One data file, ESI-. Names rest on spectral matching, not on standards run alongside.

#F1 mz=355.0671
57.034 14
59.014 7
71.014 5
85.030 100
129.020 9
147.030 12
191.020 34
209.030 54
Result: Level 3: C15H16O10 | [M-H]- | Coumaroyl + C6H9O8 or isomer | O=C(C=Cc1ccc(O)cc1)OC(C(=O)O)C(O)C(O)C(O)C(=O)O. Class: Organic oxygen compounds / Organooxygen compounds. Energy setting: 27.5.
Annotated peaks: 59.014 C2H3O2-; 71.014 C3H3O2-; 85.030 C4H5O2-; 147.030 C5H7O5-; 191.020 C6H7O7- loss of C9H8O3; 209.030 C6H9O8- loss of C9H6O2

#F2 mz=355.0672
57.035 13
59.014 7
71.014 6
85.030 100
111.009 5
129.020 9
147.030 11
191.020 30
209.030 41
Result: Level 3: C15H16O10 | [M-H]- | Coumaroyl + C6H9O8 or isomer | O=C(C=Cc1ccc(O)cc1)OC(C(=O)O)C(O)C(O)C(O)C(=O)O. Belongs to Organooxygen compounds. Energy setting: 27.5.
Annotated peaks: 59.014 C2H3O2-; 71.014 C3H3O2-; 85.030 C4H5O2-; 111.009 C5H3O3-; 147.030 C5H7O5-; 191.020 C6H7O7- loss of C9H8O3; 209.030 C6H9O8- loss of C9H6O2

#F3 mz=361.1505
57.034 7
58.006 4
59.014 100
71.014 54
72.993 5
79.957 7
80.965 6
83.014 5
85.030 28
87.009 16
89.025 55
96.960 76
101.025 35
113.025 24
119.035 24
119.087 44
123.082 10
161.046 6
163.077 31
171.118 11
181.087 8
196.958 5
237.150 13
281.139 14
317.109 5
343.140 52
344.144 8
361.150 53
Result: Ion C16H25O9-, likely [M-H]- of C16H26O9; structure open. Energy setting: 27.5.
Annotated peaks: 57.034 C3H5O-; 59.014 C2H3O2-; 71.014 C3H3O2-; 72.993 C2HO3-; 83.014 C4H3O2-; 85.030 C4H5O2-; 87.009 C3H3O3-; 89.025 C3H5O3-; 101.025 C4H5O3-; 113.025 C5H5O3-; 119.035 C4H7O4-; 119.087 C9H11-; 123.082 C8H11O-; 161.046 C6H9O5-; 163.077 C10H11O2- loss of C6H14O7; 171.118 C13H15- loss of C3H10O9; 181.087 C10H13O3- loss of C6H12O6; 237.150 C14H21O3- loss of C2H4O6; 281.139 C15H21O5- loss of CH4O4; 343.140 C16H23O8- loss of H2O; 361.150 precursor

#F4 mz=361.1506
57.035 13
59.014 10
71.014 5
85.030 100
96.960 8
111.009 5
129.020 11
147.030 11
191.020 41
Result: Ion C16H25O9-, likely [M-H]- of C16H26O9; structure open. Energy setting: 27.5.
Annotated peaks: 57.035 C3H5O-; 59.014 C2H3O2-; 71.014 C3H3O2-; 85.030 C4H5O2-; 111.009 C5H3O3-; 129.020 C5H5O4-; 147.030 C5H7O5-; 191.020 C6H7O7- loss of C10H18O2

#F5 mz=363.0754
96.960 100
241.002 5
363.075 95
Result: Ion C14H19O9S-, likely [M-H]- of C14H20O9S; structure open. Class: Organooxygen compounds. Energy setting: 27.5.
Annotated peaks: 96.960 HO4S-; 241.002 C6H9O8S- loss of C8H10O; 363.075 precursor
Candidates for C14H20O9S [M-H]-, with the chance of each: O=S(=O)(O)OC1C(OCCc2ccccc2)OC(CO)C(O)C1O (in silico), p=0.09; O=S(=O)(O)OC1C(O)C(CO)OC(OCCc2ccccc2)C1O (in silico), p=0.04; other, p=0.87

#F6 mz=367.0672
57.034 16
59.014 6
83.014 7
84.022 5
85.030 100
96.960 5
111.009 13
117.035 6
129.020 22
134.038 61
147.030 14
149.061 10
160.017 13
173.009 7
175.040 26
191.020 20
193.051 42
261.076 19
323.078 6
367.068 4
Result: Composition C16H15O10-; not identified further. Energy setting: 27.5.
Annotated peaks: 57.034 C3H5O-; 59.014 C2H3O2-; 83.014 C4H3O2-; 85.030 C4H5O2-; 111.009 C5H3O3-; 117.035 C8H5O-; 129.020 C5H5O4-; 134.038 C8H6O2-•; 147.030 C5H7O5-; 149.061 C9H9O2-; 173.009 C6H5O6- loss of C10H10O4; 175.040 C10H7O3- loss of C6H8O7; 191.020 C6H7O7- loss of C10H8O3; 193.051 C10H9O4- loss of C6H6O6; 261.076 C14H13O5- loss of C2H2O5; 323.078 C15H15O8- loss of CO2; 367.068 precursor

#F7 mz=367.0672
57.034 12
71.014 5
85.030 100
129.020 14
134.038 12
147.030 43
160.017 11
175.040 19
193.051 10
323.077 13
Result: Ion C16H15O10-, likely [M-H]- of C16H16O10; structure open. Energy setting: 27.5.
Annotated peaks: 57.034 C3H5O-; 71.014 C3H3O2-; 85.030 C4H5O2-; 129.020 C5H5O4-; 134.038 C8H6O2-•; 147.030 C5H7O5-; 175.040 C10H7O3- loss of C6H8O7; 193.051 C10H9O4- loss of C6H6O6; 323.077 C15H15O8- loss of CO2
Candidates for C16H16O10 [M-H]-, with the chance of each: COc1cc(C=CC(=O)OC(C(=O)O)C2OC(=O)C(O)C2O)ccc1O (in silico), p=0.05; COc1cc(C=CC(=O)OC(=O)CC(O)(CC(=O)O)C(=O)O)ccc1O, p=0.04; COc1cc(C=CC(=O)OC2C(O)C(=O)OC2C(O)C(=O)O)ccc1O (in silico), p=0.03; other, p=0.88

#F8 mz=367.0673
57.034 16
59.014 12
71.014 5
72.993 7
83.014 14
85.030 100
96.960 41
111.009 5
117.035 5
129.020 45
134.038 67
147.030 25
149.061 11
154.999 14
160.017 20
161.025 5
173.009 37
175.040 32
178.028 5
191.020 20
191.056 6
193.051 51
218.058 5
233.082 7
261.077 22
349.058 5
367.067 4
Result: Composition C16H15O10-; not identified further. Energy setting: 27.5.
Annotated peaks: 57.034 C3H5O-; 59.014 C2H3O2-; 71.014 C3H3O2-; 72.993 C2HO3-; 83.014 C4H3O2-; 85.030 C4H5O2-; 111.009 C5H3O3-; 117.035 C8H5O-; 129.020 C5H5O4-; 134.038 C8H6O2-•; 147.030 C5H7O5-; 149.061 C9H9O2-; 161.025 C9H5O3-; 173.009 C6H5O6- loss of C10H10O4; 175.040 C10H7O3- loss of C6H8O7; 191.020 C6H7O7- loss of C10H8O3; 193.051 C10H9O4- loss of C6H6O6; 233.082 C13H13O4- loss of C3H2O6; 261.077 C14H13O5- loss of C2H2O5; 349.058 C16H13O9- loss of H2O; 367.067 precursor

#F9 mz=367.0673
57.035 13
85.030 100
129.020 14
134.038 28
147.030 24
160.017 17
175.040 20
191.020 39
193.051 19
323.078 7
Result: Composition C16H15O10-; not identified further. Energy setting: 27.5.
Annotated peaks: 57.035 C3H5O-; 85.030 C4H5O2-; 129.020 C5H5O4-; 134.038 C8H6O2-•; 147.030 C5H7O5-; 175.040 C10H7O3- loss of C6H8O7; 191.020 C6H7O7- loss of C10H8O3; 193.051 C10H9O4- loss of C6H6O6; 323.078 C15H15O8- loss of CO2

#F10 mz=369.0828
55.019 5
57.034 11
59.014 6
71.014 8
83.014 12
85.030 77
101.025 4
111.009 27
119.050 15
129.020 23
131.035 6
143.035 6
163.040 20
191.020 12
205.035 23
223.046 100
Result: Ion C16H17O10-, likely [M-H]- of C16H18O10; structure open. Energy setting: 27.5.
Annotated peaks: 55.019 C3H3O-; 57.034 C3H5O-; 59.014 C2H3O2-; 71.014 C3H3O2-; 83.014 C4H3O2-; 85.030 C4H5O2-; 101.025 C4H5O3-; 111.009 C5H3O3-; 119.050 C8H7O-; 129.020 C5H5O4-; 131.035 C5H7O4-; 143.035 C6H7O4-; 163.040 C9H7O3-; 191.020 C6H7O7- loss of C10H10O3; 205.035 C7H9O7- loss of C9H8O3; 223.046 C7H11O8- loss of C9H6O2
Candidates for C16H18O10 [M-H]-, with the chance of each: COC(C(O)C(=O)O)C(O)C(OC(=O)C=Cc1ccc(O)cc1)C(=O)O (in silico), p=0.09; COC(C(OC(=O)C=Cc1ccc(O)cc1)C(=O)O)C(O)C(O)C(=O)O (in silico), p=0.04; other, p=0.87

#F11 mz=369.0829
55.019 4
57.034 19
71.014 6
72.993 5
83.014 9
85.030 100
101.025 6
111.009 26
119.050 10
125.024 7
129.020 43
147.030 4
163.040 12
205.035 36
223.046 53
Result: Ion C16H17O10-, likely [M-H]- of C16H18O10; structure open. Energy setting: 27.5.
Annotated peaks: 55.019 C3H3O-; 57.034 C3H5O-; 71.014 C3H3O2-; 72.993 C2HO3-; 83.014 C4H3O2-; 85.030 C4H5O2-; 101.025 C4H5O3-; 111.009 C5H3O3-; 119.050 C8H7O-; 125.024 C6H5O3-; 129.020 C5H5O4-; 147.030 C5H7O5-; 163.040 C9H7O3-; 205.035 C7H9O7- loss of C9H8O3; 223.046 C7H11O8- loss of C9H6O2
Candidates for C16H18O10 [M-H]-, with the chance of each: COC(C(O)C(=O)O)C(O)C(OC(=O)C=Cc1ccc(O)cc1)C(=O)O (in silico), p=0.09; COC(C(OC(=O)C=Cc1ccc(O)cc1)C(=O)O)C(O)C(O)C(=O)O (in silico), p=0.04; other, p=0.87

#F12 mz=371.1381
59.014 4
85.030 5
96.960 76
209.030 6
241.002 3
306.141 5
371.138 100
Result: Ion C14H27O9S-, likely [M-H]- of C14H28O9S; structure open. Energy setting: 27.5.
Annotated peaks: 59.014 C2H3O2-; 85.030 C4H5O2-; 96.960 HO4S-; 209.030 C6H9O8- loss of C8H18OS; 241.002 C6H9O8S- loss of C8H18O; 371.138 precursor

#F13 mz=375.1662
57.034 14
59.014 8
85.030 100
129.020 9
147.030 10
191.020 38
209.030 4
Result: Ion C17H27O9-, likely [M-H]- of C17H28O9; structure open. Energy setting: 27.5.
Annotated peaks: 57.034 C3H5O-; 59.014 C2H3O2-; 85.030 C4H5O2-; 129.020 C5H5O4-; 147.030 C5H7O5-; 191.020 C6H7O7- loss of C11H20O2; 209.030 C6H9O8- loss of C11H18O

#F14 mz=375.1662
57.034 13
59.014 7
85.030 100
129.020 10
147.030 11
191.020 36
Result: Ion C17H27O9-, likely [M-H]- of C17H28O9; structure open. Energy setting: 27.5.
Annotated peaks: 57.034 C3H5O-; 59.014 C2H3O2-; 85.030 C4H5O2-; 129.020 C5H5O4-; 147.030 C5H7O5-; 191.020 C6H7O7- loss of C11H20O2

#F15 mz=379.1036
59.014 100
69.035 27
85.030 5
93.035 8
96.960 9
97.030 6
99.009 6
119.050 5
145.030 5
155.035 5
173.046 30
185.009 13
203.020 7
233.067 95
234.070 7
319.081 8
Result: Ion C18H19O9-, likely [M-H]- of C18H20O9; structure open. Class: Organooxygen compounds. Energy setting: 27.5.
Annotated peaks: 59.014 C2H3O2-; 69.035 C4H5O-; 85.030 C4H5O2-; 93.035 C6H5O-; 97.030 C5H5O2-; 99.009 C4H3O3-; 119.050 C8H7O-; 145.030 C9H5O2-; 155.035 C7H7O4-; 173.046 C7H9O5-; 185.009 C7H5O6- loss of C11H14O3; 203.020 C7H7O7- loss of C11H12O2; 233.067 C9H13O7- loss of C9H6O2; 319.081 C16H15O7- loss of C2H4O2
Candidates for C18H20O9 [M-H]-, with the chance of each: CC(=O)OC1C(O)CC(O)(C(=O)O)CC1OC(=O)C=Cc1ccc(O)cc1 (in silico), p=0.10; CC(=O)OC1CC(O)(C(=O)O)CC(O)C1OC(=O)C=Cc1ccc(O)cc1 (in silico), p=0.04; other, p=0.86

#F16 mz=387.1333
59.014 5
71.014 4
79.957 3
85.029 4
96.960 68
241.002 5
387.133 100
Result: Ion C14H27O10S-, likely [M-H]- of C14H28O10S; structure open. Energy setting: 27.5.
Annotated peaks: 59.014 C2H3O2-; 71.014 C3H3O2-; 85.029 C4H5O2-; 96.960 HO4S-; 241.002 C6H9O8S- loss of C8H18O2; 387.133 precursor

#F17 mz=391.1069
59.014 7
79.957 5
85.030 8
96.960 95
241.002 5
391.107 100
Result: Ion C16H23O9S-, likely [M-H]- of C16H24O9S; structure open. Energy setting: 27.5.
Annotated peaks: 59.014 C2H3O2-; 85.030 C4H5O2-; 96.960 HO4S-; 241.002 C6H9O8S- loss of C10H14O; 391.107 precursor

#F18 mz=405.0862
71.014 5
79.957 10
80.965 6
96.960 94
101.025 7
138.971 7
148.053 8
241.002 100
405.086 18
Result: Ion C16H21O10S-, likely [M-H]- of C16H22O10S; structure open. Energy setting: 27.5.
Annotated peaks: 71.014 C3H3O2-; 80.965 HO3S-; 96.960 HO4S-; 101.025 C4H5O3-; 138.971 C2H3O5S-; 241.002 C6H9O8S- loss of C10H12O2; 405.086 precursor

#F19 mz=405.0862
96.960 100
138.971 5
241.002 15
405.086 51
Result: Ion C16H21O10S-, likely [M-H]- of C16H22O10S; structure open. Energy setting: 27.5.
Annotated peaks: 96.960 HO4S-; 138.971 C2H3O5S-; 241.002 C6H9O8S- loss of C10H12O2; 405.086 precursor

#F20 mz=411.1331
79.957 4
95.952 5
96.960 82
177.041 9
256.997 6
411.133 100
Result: Ion C16H27O10S-, likely [M-H]- of C16H28O10S; structure open. Energy setting: 27.5.
Annotated peaks: 96.960 HO4S-; 177.041 C6H9O6-; 256.997 C6H9O9S- loss of C10H18O; 411.133 precursor

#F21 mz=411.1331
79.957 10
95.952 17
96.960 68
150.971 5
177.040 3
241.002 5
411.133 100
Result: Ion C16H27O10S-, likely [M-H]- of C16H28O10S; structure open. Energy setting: 27.5.
Annotated peaks: 96.960 HO4S-; 150.971 C3H3O5S-; 177.040 C6H9O6-; 241.002 C6H9O8S- loss of C10H18O2; 411.133 precursor

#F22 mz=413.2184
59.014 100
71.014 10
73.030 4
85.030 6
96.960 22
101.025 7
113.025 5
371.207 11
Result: Ion C21H33O8-, likely [M-H]- of C21H34O8; structure open. Energy setting: 27.5.
Annotated peaks: 59.014 C2H3O2-; 71.014 C3H3O2-; 73.030 C3H5O2-; 85.030 C4H5O2-; 101.025 C4H5O3-; 113.025 C5H5O3-; 371.207 C19H31O7- loss of C2H2O
Candidates for C21H34O8 [M-H]-, with the chance of each: CC(=O)OC1C(OC(C)CCC2C(C)=CC(=O)CC2(C)C)OC(CO)C(O)C1O (in silico), p=0.10; other, p=0.90

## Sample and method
Organism listed for the study: Pithecellobium dulce
Instrument: Q Exactive
Data set: Reference metabolome of Pithecellobium dulce, several tissues, redundant spectra removed
